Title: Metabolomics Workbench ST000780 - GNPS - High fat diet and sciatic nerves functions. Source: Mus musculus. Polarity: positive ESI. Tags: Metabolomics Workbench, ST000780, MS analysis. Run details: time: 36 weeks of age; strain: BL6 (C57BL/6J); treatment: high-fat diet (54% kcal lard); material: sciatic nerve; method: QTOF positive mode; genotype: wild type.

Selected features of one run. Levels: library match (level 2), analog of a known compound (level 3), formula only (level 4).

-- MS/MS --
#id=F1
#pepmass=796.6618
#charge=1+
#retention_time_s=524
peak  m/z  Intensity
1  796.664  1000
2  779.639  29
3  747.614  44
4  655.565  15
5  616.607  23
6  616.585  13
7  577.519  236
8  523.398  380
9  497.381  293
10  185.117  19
C47H90NO8+; most likely C47H86O8 as [M+NH4]+. No structure assigned. Class: Glycerolipids.
Chance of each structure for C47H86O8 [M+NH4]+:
CCCCCCCCC=CCCCCCCCC(=O)OCC(COC(=O)CCCCCCCCCCCCCCC)OC(=O)CCCCCCCC(=O)OC (in silico) (10%)
CCCCCCCCC=CCCCCCCCC(=O)OC(COC(=O)CCCCCCCCCCCCCCC)COC(=O)CCCCCCCC(=O)OC (in silico) (8%)
not listed (82%)
Peak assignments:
796.664: C47H90NO8+ precursor
779.639: C47H87O8+
747.614: C46H83O7+
616.607: C41H78NO2+
577.519: C37H69O4+
523.398: C31H55O6+
185.117: C10H17O3+

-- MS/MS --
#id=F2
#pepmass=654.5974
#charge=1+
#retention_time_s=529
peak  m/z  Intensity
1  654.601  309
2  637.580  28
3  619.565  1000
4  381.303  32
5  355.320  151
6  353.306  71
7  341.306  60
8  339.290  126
C40H80NO5+; most likely C40H76O5 as [M+NH4]+. No structure assigned. Class: Glycerolipids.
Peak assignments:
654.601: C40H80NO5+ precursor
619.565: C40H75O4+
355.320: C22H43O3+
353.306: C22H41O3+
341.306: C21H41O3+
339.290: C21H39O3+

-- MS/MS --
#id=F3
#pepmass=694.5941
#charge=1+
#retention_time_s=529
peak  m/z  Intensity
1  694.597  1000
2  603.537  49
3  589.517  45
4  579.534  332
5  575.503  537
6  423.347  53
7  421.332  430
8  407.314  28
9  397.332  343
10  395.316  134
C42H80NO6+; most likely C42H76O6 as [M+NH4]+. No structure assigned. Class: Glycerolipids.
Peak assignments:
694.597: C42H80NO6+ precursor
603.537: C39H71O4+
589.517: C38H69O4+
579.534: C37H71O4+
575.503: C37H67O4+
423.347: C26H47O4+
421.332: C26H45O4+
407.314: C25H43O4+
397.332: C24H45O4+
395.316: C24H43O4+

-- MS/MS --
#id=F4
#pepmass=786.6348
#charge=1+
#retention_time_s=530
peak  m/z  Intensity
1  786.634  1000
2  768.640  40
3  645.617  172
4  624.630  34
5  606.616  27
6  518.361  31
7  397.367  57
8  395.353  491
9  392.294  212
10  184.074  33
Composition C45H89NO7P+; not identified further. Class: Glycerophospholipids.
Peak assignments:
786.634: C45H89NO7P+ precursor
645.617: C43H81O3+
624.630: C40H82NO3+
518.361: C27H53NO6P+
397.367: C25H49O3+
395.353: C25H47O3+
184.074: C5H15NO4P+

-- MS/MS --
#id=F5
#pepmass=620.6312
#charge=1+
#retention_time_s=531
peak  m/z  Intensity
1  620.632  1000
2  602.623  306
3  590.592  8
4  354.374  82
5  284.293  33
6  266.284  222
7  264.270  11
Composition C41H82NO2+; not identified further. Class: Sphingolipids.
Peak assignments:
620.632: C41H82NO2+ precursor
602.623: C41H80NO+
354.374: C23H48NO+
266.284: C18H36N+

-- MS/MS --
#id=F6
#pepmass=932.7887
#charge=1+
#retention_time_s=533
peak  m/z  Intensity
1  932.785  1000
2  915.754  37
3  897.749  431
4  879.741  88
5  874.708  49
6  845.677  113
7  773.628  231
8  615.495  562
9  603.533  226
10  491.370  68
Level 4: C57H106NO8+.
Peak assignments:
932.785: C57H106NO8+ precursor
879.741: C57H99O6+
773.628: C48H85O7+
603.533: C39H71O4+
491.370: C37H47+

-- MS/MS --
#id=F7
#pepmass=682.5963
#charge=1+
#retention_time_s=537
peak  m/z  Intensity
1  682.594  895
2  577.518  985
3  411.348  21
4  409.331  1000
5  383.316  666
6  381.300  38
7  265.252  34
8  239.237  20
C41H80NO6+; most likely C41H76O6 as [M+NH4]+. No structure assigned. Class: Glycerolipids.
Peak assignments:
682.594: C41H80NO6+ precursor
577.518: C37H69O4+
409.331: C25H45O4+
383.316: C23H43O4+

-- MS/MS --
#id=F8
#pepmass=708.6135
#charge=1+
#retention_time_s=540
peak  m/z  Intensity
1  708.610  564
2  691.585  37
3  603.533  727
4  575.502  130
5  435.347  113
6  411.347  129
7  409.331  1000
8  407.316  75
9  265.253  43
C43H82NO6+; most likely C43H78O6 as [M+NH4]+. No structure assigned. Class: Glycerolipids.
Peak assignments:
708.610: C43H82NO6+ precursor
603.533: C39H71O4+
575.502: C37H67O4+
435.347: C27H47O4+
411.347: C25H47O4+
409.331: C25H45O4+
407.316: C25H43O4+
265.253: C18H33O+

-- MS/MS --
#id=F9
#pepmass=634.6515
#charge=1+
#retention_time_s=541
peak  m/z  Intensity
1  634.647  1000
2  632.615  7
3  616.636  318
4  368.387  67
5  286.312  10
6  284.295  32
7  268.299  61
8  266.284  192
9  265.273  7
Composition C42H84NO2+; not identified further.
Chance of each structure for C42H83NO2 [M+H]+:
N-[(E,2S,3R)-3-hydroxyoctadec-4-en-2-yl]tetracosanamide, CCCCCCCCCCCCCC=CC(O)C(C)NC(=O)CCCCCCCCCCCCCCCCCCCCCCC (30%)
not listed (70%)
Peak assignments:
634.647: C42H84NO2+ precursor
616.636: C42H82NO+
284.295: C18H38NO+
268.299: C18H38N+
266.284: C18H36N+

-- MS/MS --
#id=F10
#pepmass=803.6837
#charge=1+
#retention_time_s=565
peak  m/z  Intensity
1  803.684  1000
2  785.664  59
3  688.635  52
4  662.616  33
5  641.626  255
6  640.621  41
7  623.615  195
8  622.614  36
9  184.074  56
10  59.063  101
Composition C49H91N2O6+; not identified further. Another ion of the same compound would help confirm this.
Peak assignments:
803.684: C49H91N2O6+ precursor
641.626: C44H81O2+
640.621: C40H82NO4+
622.614: C40H80NO3+
184.074: C9H12O4+•

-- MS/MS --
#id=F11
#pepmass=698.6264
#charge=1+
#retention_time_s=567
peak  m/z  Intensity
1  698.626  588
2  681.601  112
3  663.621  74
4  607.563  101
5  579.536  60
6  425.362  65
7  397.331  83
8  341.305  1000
Composition C42H84NO6+; not identified further. Class: Glycerolipids.
Peak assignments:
698.626: C42H84NO6+ precursor
681.601: C42H81O6+
607.563: C39H75O4+
579.536: C37H71O4+
425.362: C26H49O4+
397.331: C24H45O4+
341.305: C21H41O3+

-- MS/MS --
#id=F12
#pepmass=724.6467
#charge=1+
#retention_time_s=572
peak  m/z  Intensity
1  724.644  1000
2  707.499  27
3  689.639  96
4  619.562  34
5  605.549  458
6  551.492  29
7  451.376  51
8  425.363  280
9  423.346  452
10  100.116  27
C44H86NO6+; most likely C44H82O6 as [M+NH4]+. No structure assigned. Class: Glycerolipids.
Peak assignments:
724.644: C44H86NO6+ precursor
605.549: C39H73O4+
425.363: C26H49O4+
423.346: C26H47O4+

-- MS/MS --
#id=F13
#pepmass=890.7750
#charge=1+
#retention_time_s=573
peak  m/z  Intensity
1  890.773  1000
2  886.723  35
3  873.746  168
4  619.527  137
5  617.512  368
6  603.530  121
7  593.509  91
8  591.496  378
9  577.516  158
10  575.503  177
The ion is best explained as C55H104NO7+.
Peak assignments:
890.773: C55H104NO7+ precursor
619.527: C39H71O5+
617.512: C39H69O5+
591.496: C37H67O5+
575.503: C37H67O4+

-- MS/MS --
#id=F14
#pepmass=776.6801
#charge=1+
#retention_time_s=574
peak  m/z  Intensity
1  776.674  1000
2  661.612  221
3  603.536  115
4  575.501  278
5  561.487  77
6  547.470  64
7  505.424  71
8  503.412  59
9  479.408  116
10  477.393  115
C48H90NO6+; most likely C48H86O6 as [M+NH4]+. No structure assigned. Class: Glycerolipids.
Peak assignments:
776.674: C48H90NO6+ precursor
661.612: C43H81O4+
603.536: C39H71O4+
575.501: C37H67O4+
561.487: C36H65O4+
547.470: C35H63O4+
505.424: C32H57O4+
503.412: C32H55O4+
479.408: C30H55O4+
477.393: C30H53O4+

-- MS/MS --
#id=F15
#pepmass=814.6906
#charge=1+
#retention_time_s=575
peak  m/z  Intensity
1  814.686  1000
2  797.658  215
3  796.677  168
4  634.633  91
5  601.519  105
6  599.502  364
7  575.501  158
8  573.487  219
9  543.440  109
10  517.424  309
The ion is best explained as C51H92NO6+.
Peak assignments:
814.686: C51H92NO6+ precursor
634.633: C45H80N+
601.519: C39H69O4+
599.502: C39H67O4+
575.501: C37H67O4+
573.487: C37H65O4+
543.440: C35H59O4+
517.424: C33H57O4+

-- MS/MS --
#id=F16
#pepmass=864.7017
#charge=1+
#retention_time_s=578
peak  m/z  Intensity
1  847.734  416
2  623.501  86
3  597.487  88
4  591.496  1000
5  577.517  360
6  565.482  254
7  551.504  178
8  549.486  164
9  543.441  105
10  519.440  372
C55H94NO6+; most likely C55H90O6 as [M+NH4]+. No structure assigned. Class: Glycerolipids.
Peak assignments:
623.501: C41H67O4+
597.487: C39H65O4+
591.496: C37H67O5+
577.517: C37H69O4+
565.482: C35H65O5+
551.504: C35H67O4+
549.486: C35H65O4+
543.441: C35H59O4+
519.440: C33H59O4+

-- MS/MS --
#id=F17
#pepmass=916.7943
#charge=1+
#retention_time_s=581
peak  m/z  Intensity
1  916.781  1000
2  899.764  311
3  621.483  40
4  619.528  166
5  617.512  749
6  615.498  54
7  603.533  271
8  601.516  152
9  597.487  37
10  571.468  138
Composition C57H106NO7+; not identified further. Class: Glycerolipids.
Peak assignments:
619.528: C39H71O5+
617.512: C39H69O5+
615.498: C39H67O5+
603.533: C39H71O4+
601.516: C39H69O4+

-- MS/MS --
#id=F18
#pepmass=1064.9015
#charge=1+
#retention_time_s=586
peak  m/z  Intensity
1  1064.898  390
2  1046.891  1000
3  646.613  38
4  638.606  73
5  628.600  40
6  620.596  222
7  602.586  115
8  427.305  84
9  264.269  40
C64H122NO10+; most likely C64H121NO10 as [M+H]+. No structure assigned. Class: Sphingolipids.
Chance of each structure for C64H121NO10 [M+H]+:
CCCCCCC=CCCCCCCCCCC(=O)OC1C(OCC(NC(=O)C(O)CCCCCCCCCCCCCCCCCCCC)C(O)C=CCCCCCCCCCCCCC)OC(CO)C(O)C1O (29%)
not listed (71%)
Peak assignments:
1064.898: C64H122NO10+ precursor
1046.891: C64H120NO9+
638.606: C40H80NO4+
620.596: C40H78NO3+
602.586: C40H76NO2+
427.305: C24H43O6+

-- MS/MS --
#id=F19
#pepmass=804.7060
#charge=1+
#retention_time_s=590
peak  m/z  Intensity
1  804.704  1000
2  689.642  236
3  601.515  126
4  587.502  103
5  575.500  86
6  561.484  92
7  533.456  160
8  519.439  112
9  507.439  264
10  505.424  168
Composition C50H94NO6+; not identified further. Class: Glycerolipids.
Peak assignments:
804.704: C50H94NO6+ precursor
689.642: C45H85O4+
587.502: C38H67O4+
533.456: C34H61O4+
519.439: C33H59O4+
507.439: C32H59O4+
505.424: C32H57O4+

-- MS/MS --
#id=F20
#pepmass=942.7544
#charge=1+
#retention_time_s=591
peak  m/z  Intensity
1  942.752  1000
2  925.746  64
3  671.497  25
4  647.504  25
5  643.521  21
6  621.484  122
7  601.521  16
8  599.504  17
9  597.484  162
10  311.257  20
Level 3: TG 58:11 | C61H96O6 | [M+NH4]+.
Peak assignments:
942.752: C61H100NO6+ precursor
671.497: C44H65NO4+•
647.504: C43H67O4+
643.521: C40H69NO5+•
601.521: C39H69O4+
599.504: C39H67O4+
311.257: C19H35O3+

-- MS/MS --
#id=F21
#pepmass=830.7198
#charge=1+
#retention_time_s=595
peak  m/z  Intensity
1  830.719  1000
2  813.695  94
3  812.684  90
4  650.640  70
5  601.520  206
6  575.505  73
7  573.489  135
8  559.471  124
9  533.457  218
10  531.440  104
Composition C52H96NO6+; not identified further. Class: Glycerolipids.
Peak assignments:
830.719: C52H96NO6+ precursor
813.695: C52H93O6+
650.640: C46H82O+•
601.520: C39H69O4+
575.505: C37H67O4+
573.489: C37H65O4+
559.471: C36H63O4+
533.457: C34H61O4+
531.440: C34H59O4+

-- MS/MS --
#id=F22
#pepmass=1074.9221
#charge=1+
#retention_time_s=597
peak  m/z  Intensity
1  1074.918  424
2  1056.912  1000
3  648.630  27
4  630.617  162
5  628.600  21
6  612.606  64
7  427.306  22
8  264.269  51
C66H124NO9+; most likely C66H123NO9 as [M+H]+. No structure assigned. Class: Sphingolipids.
Chance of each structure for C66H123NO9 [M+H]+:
CCCCCCC=CCCCCCCCCCC(=O)OC1C(OCC(NC(=O)CCCCCCCCCCCCCC=CCCCCCCCC)C(O)C=CCCCCCCCCCCCCC)OC(CO)C(O)C1O (in silico) (17%)
not listed (83%)
Peak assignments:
1074.918: C66H124NO9+ precursor
1056.912: C66H122NO8+
630.617: C42H80NO2+
264.269: C18H34N+

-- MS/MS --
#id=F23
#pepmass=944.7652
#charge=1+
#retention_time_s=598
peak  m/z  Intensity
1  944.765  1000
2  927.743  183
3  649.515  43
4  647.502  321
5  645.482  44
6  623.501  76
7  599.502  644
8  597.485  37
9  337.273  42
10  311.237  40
Lipid: TG 58:10 (C61H98O6, [M+NH4]+).
Peak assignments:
944.765: C61H102NO6+ precursor
927.743: C61H99O6+
647.502: C43H67O4+
623.501: C41H67O4+
599.502: C39H67O4+
597.485: C39H65O4+
337.273: C21H37O3+
311.237: C22H31O+

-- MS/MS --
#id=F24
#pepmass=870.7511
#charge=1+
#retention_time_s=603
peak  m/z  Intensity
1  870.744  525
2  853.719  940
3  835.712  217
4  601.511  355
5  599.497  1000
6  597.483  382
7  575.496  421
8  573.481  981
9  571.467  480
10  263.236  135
Formula only (level 4): ion C55H100NO6+; adduct uncertain.
Peak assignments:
601.511: C38H67NO4+•
599.497: C38H65NO4+•
575.496: C36H65NO4+•
573.481: C36H63NO4+•
263.236: C18H31O+

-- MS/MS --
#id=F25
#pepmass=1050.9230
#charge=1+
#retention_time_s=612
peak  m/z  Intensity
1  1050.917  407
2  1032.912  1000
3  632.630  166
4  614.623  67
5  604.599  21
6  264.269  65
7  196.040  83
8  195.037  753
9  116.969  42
C64H124NO9+; most likely C64H123NO9 as [M+H]+. No structure assigned.
Chance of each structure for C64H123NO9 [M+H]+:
CCCCCCCCCCCCCC=CC(O)C(COC1OC(CO)C(O)C(O)C1OC(=O)CCCCCCCCCCCCCCC)NC(=O)CCCCCCCCCCCCCCCCCCCCCCC (in silico) (17%)
CCCCCCCCCCCCCC=CC(O)C(COC1OC(COC(=O)CCCCCCCCCCCCCCC)C(O)C(O)C1O)NC(=O)CCCCCCCCCCCCCCCCCCCCCCC (in silico) (6%)
not listed (77%)
Peak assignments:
1032.912: C64H122NO8+
614.623: C42H80NO+
264.269: C18H34N+

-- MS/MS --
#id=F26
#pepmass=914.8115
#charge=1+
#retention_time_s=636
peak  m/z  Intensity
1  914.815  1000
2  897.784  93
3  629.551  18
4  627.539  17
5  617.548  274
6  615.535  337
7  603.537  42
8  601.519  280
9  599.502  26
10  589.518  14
Composition C58H108NO6+; not identified further. Class: Glycerolipids.
Peak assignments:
914.815: C58H108NO6+ precursor
629.551: C41H73O4+
627.539: C41H71O4+
617.548: C40H73O4+
615.535: C40H71O4+
603.537: C39H71O4+
601.519: C39H69O4+
599.502: C39H67O4+
589.518: C38H69O4+

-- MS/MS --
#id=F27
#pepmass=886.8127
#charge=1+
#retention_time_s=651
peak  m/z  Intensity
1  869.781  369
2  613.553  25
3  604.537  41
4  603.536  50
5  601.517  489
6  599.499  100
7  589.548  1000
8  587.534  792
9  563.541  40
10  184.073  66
Composition C57H108NO5+; not identified further. Class: Glycerolipids.
Peak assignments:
603.536: C39H71O4+
601.517: C39H69O4+
589.548: C38H71NO3+•

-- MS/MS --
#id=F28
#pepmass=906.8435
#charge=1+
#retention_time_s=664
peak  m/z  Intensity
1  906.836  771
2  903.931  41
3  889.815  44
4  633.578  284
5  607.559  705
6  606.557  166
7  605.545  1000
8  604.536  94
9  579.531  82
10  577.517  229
Precursor ion composition C57H112NO6+; no structure assigned.
Peak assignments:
633.578: C41H77O4+
577.517: C37H69O4+

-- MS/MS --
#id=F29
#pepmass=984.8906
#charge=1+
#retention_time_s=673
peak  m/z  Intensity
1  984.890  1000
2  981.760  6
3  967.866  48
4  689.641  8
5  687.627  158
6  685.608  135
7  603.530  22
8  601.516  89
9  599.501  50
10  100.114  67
Composition C63H118NO6+; not identified further. Class: Glycerolipids.
Peak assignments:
984.890: C63H118NO6+ precursor
967.866: C63H115O6+
689.641: C45H85O4+
687.627: C45H83O4+
599.501: C39H67O4+

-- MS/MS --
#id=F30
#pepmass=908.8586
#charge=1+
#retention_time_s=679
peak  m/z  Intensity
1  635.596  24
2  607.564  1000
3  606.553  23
[M+NH4]+ of TG 54:0, C57H110O6 (rule-based lipid annotation).
Peak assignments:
607.564: C39H75O4+

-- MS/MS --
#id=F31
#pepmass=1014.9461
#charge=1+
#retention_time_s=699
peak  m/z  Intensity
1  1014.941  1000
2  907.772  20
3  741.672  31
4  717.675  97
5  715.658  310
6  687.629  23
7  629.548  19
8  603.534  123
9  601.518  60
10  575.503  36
Ion formula probably C65H124NO6+.
Peak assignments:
1014.941: C65H124NO6+ precursor
741.672: C49H89O4+
717.675: C47H89O4+
715.658: C47H87O4+
687.629: C45H83O4+
629.548: C41H73O4+
603.534: C39H71O4+
601.518: C39H69O4+
575.503: C37H67O4+

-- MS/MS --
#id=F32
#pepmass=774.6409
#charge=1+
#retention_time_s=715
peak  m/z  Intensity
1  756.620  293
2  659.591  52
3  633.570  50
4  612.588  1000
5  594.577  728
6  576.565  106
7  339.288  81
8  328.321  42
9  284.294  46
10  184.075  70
Composition C44H88NO9+; not identified further. Class: Sphingolipids.
Peak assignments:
633.570: C37H77O7+
612.588: C42H76O2+•
594.577: C42H74O+•
576.565: C42H72+•
339.288: C21H39O3+
328.321: C20H42NO2+
284.294: C18H38NO+

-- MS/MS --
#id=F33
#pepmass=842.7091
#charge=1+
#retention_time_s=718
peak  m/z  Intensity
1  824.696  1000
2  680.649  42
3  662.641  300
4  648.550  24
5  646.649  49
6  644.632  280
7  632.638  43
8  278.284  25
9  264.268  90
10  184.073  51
C49H96NO9+; most likely C49H95NO9 as [M+H]+. No structure assigned. Class: Sphingolipids.
Peak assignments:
824.696: C49H94NO8+
662.641: C47H82O+•
646.649: C43H84NO2+
644.632: C43H82NO2+
632.638: C42H82NO2+
264.268: C18H34N+

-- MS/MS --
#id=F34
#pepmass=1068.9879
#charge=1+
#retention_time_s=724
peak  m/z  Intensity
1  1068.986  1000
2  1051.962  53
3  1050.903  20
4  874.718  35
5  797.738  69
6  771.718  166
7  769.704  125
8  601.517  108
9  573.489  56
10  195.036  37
Composition C69H130NO6+; not identified further. Class: Glycerolipids.
Peak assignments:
1068.986: C69H130NO6+ precursor
1051.962: C69H127O6+
797.738: C53H97O4+
771.718: C50H93NO4+•
769.704: C51H93O4+
601.517: C39H69O4+

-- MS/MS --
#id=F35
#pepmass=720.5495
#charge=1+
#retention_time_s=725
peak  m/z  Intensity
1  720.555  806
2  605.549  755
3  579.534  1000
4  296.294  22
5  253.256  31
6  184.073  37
[M+H]+ of PE 34:0, C39H78NO8P (rule-based lipid annotation).
Peak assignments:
720.555: C39H79NO8P+ precursor
579.534: C37H71O4+

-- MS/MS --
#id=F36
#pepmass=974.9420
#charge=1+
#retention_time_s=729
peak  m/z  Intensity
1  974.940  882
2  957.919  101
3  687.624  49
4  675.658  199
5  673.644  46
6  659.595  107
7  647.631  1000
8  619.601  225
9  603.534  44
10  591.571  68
Level 3: C63H120O5 | [M+NH4]+ | TG O-60:2 or isomer. Compound class: ether triacylglycerol.
Peak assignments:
974.940: C63H124NO5+ precursor
957.919: C63H121O5+
647.631: C43H83O3+
619.601: C41H79O3+
591.571: C39H75O3+

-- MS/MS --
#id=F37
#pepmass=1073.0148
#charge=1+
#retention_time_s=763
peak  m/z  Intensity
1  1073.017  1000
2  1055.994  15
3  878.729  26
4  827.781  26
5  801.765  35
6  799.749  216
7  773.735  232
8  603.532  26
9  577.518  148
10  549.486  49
Composition C69H134NO6+; not identified further. Class: Glycerolipids.
Peak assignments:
1073.017: C69H134NO6+ precursor
1055.994: C69H131O6+
827.781: C55H103O4+
801.765: C52H99NO4+•
799.749: C52H97NO4+•
773.735: C51H97O4+
603.532: C39H71O4+

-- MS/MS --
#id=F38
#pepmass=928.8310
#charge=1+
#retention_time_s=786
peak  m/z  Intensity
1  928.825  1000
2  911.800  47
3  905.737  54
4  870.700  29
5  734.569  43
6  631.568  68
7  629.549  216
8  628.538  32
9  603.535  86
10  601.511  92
Level 4: C59H110NO6+.
Peak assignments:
928.825: C59H110NO6+ precursor
631.568: C41H75O4+
629.549: C41H73O4+
603.535: C39H71O4+
601.511: C38H67NO4+•

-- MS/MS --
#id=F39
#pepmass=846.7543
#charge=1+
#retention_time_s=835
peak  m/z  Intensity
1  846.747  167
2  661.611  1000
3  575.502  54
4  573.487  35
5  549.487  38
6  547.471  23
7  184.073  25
C53H100NO6+; most likely C53H96O6 as [M+NH4]+. No structure assigned. Class: Glycerolipids.
Peak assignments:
846.747: C53H100NO6+ precursor
661.611: C43H81O4+
575.502: C37H67O4+

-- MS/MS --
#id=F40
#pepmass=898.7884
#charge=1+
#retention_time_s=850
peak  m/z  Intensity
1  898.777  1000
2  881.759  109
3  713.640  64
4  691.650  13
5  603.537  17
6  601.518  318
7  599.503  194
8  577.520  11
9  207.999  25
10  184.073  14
C57H104NO6+; most likely C57H100O6 as [M+NH4]+. No structure assigned. Class: Glycerolipids.
Peak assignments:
881.759: C57H101O6+
603.537: C39H71O4+
601.518: C39H69O4+
599.503: C39H67O4+

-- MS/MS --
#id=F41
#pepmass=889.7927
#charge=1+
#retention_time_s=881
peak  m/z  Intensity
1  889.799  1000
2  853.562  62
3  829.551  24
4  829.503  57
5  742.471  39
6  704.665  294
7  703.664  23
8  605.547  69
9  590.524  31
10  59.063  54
Composition C55H105N2O6+; not identified further. Another ion of the same compound would help confirm this.
Peak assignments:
889.799: C55H105N2O6+ precursor
703.664: C46H87O4+
605.547: C34H73N2O6+
